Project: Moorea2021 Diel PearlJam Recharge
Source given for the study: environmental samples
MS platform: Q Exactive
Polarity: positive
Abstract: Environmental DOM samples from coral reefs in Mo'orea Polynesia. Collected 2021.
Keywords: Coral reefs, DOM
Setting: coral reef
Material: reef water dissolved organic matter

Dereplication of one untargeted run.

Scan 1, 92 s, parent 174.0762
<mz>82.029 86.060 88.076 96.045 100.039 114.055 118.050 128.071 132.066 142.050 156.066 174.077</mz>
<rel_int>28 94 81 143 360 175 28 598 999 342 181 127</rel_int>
<ann>"" "C4H8NO+ loss of C3H4O3" "C4H10NO+ loss of C3H2O3" "C5H6NO+ loss of C2H6O3" "C4H6NO2+ loss of C3H6O2" "C5H8NO2+ loss of C2H4O2" "" "C6H10NO2+ loss of CH2O2" "C5H10NO3+ loss of C2H2O" "C6H8NO3+ loss of CH4O" "C7H10NO3+ loss of H2O" "C7H12NO4+ (precursor)"</ann>
Assignment: Likely formula C7H11NO4 ([M+H]+, ion C7H12NO4+).

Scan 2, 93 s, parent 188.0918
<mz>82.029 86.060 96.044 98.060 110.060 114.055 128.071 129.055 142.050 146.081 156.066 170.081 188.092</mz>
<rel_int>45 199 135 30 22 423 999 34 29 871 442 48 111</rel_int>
<ann>"C4H4NO+" "C4H8NO+" "C5H6NO+ loss of C3H8O3" "" "" "C5H8NO2+ loss of C3H6O2" "C6H10NO2+ loss of C2H4O2" "" "" "C6H12NO3+ loss of C2H2O" "C7H10NO3+ loss of CH4O" "C8H12NO3+ loss of H2O" "C8H14NO4+ (precursor)"</ann>
Assignment: Likely formula C8H13NO4 ([M+H]+, ion C8H14NO4+).
Chance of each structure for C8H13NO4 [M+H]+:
- methyl (2S,4R)-1-acetyl-4-hydroxypyrrolidine-2-carboxylate, COC(=O)C1CC(O)CN1C(C)=O (0.08)
- methyl (Z)-2-acetamido-4-methoxybut-2-enoate, COCC=C(NC(C)=O)C(=O)OC (0.06)
- something else (0.86)

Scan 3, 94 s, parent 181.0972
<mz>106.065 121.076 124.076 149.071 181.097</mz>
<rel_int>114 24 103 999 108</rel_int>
<ann>"C7H8N+ loss of C2H5NO2" "" "C7H10NO+ loss of C2H3NO" "C8H9N2O+ loss of CH4O" "C9H13N2O2+ (precursor)"</ann>
Assignment: Composition C9H13N2O2+; not identified further.

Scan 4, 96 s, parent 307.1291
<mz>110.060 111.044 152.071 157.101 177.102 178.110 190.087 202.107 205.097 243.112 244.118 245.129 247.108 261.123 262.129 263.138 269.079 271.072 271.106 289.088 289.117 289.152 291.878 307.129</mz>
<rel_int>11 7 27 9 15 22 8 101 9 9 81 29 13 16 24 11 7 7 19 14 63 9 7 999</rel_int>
<ann>"C6H8NO+" "C6H7O2+" "C8H10NO2+" "C12H13+" "C10H13N2O+" "C10H14N2O+•" "C11H12NO2+" "C9H16NO4+" "C11H13N2O2+" "C14H15N2O2+ loss of CH2O2 + H2O" "" "C14H17N2O2+ loss of CH2O3" "C13H15N2O3+ loss of C2H4O2" "C14H17N2O3+ loss of CH2O2" "" "" "" "" "" "" "" "" "" "C15H19N2O5+ (precursor)"</ann>
Assignment: Composition C15H19N2O5+; not identified further.

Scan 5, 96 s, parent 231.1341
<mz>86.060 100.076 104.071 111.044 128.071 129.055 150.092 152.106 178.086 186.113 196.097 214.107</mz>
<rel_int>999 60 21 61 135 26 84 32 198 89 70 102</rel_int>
<ann>"C4H8NO+" "C5H10NO+" "" "C6H7O2+" "C6H10NO2+" "" "C9H12NO+ loss of CH7NO3" "" "C10H12NO2+ loss of 2 H2O + NH3" "C9H16NO3+ loss of CH3NO" "C10H14NO3+ loss of H2O + NH3" "C10H16NO4+ loss of NH3"</ann>
Assignment: Likely formula C10H18N2O4 ([M+H]+, ion C10H19N2O4+).

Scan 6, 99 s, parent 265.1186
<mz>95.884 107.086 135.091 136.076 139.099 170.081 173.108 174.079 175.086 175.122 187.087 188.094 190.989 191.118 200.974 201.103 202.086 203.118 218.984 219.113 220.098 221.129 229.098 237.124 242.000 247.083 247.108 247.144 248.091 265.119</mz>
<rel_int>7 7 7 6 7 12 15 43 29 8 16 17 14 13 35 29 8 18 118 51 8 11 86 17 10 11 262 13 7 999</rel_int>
<ann>"" "" "" "" "" "C8H12NO3+ loss of C5H5NO" "C11H13N2+ loss of C2H4O4" "C10H10N2O+•" "C10H11N2O+ loss of C3H6O3" "" "C11H11N2O+ loss of C2H6O3" "" "" "C11H15N2O+ loss of C2H2O3" "" "C12H13N2O+ loss of CH2O2 + H2O" "" "C12H15N2O+ loss of CH2O3" "" "C12H15N2O2+ loss of CH2O2" "" "C12H17N2O2+ loss of CO2" "C13H13N2O2+ loss of 2 H2O" "C12H17N2O3+ loss of CO" "" "" "C13H15N2O3+ loss of H2O" "" "" "C13H17N2O4+ (precursor)"</ann>
Assignment: Composition C13H17N2O4+; not identified further.

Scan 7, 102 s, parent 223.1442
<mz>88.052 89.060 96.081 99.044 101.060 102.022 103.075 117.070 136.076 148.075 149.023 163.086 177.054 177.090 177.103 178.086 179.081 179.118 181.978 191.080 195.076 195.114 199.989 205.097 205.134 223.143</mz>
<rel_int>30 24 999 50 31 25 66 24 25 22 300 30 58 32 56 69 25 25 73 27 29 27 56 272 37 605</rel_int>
<ann>"" "" "C6H10N+" "C5H7O2+" "" "" "C5H11O2+" "" "" "" "" "" "" "" "C10H13N2O+ loss of C2H6O" "C10H12NO2+ loss of C2H7N" "" "" "" "" "" "" "" "" "" "C12H19N2O2+ (precursor)"</ann>
Assignment: Composition C12H19N2O2+; not identified further.

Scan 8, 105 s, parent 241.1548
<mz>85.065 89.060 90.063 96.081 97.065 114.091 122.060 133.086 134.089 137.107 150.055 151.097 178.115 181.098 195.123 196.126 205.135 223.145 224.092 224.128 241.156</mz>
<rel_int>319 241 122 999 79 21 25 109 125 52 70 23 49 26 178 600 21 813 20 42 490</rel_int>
<ann>"C5H9O+" "" "" "C6H10N+" "C6H9O+" "" "" "" "" "C8H13N2+" "" "" "" "" "" "" "" "C12H19N2O2+ loss of H2O" "" "C12H18NO3+ loss of NH3" "C12H21N2O3+ (precursor)"</ann>
Assignment: Composition C12H21N2O3+; not identified further.

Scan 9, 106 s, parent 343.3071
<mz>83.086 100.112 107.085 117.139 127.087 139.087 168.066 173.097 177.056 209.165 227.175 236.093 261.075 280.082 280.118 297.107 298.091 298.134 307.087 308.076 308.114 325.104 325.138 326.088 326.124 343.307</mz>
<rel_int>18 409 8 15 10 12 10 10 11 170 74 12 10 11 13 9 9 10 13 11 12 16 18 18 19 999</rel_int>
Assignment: No annotation.

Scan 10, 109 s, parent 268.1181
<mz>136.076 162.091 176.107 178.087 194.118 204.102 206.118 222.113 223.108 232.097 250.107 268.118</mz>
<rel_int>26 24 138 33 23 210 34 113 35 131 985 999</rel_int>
<ann>"" "" "C11H14NO+ loss of C2H4O4" "" "" "C12H14NO2+ loss of CH2O2 + H2O" "" "C12H16NO3+ loss of CH2O2" "" "C13H14NO3+ loss of 2 H2O" "C13H16NO4+ loss of H2O" "C13H18NO5+ (precursor)"</ann>
Assignment: Likely formula C13H17NO5 ([M+H]+, ion C13H18NO5+).

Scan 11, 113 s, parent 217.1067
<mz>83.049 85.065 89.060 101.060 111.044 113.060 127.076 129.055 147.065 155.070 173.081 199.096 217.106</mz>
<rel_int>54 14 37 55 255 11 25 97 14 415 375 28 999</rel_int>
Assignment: No annotation.

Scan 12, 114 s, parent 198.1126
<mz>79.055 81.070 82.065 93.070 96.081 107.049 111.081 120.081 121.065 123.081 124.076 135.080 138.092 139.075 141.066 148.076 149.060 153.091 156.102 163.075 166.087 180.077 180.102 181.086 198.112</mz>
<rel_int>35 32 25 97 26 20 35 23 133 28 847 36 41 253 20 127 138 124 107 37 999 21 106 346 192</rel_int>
<ann>"" "" "" "C7H9+" "" "" "" "" "C8H9O+ loss of C2H7NO2" "" "C7H10NO+ loss of C3H6O2" "" "C8H12NO+ loss of C2H4O2" "C8H11O2+ loss of C2H5NO" "" "C9H10NO+ loss of CH6O2" "C9H9O2+ loss of CH7NO" "C9H13O2+ loss of CH3NO" "C8H14NO2+ loss of C2H2O" "" "C9H12NO2+ loss of CH4O" "" "C10H14NO2+ loss of H2O" "C10H13O3+ loss of NH3" "C10H16NO3+ (precursor)"</ann>
Assignment: Composition C10H16NO3+; not identified further.
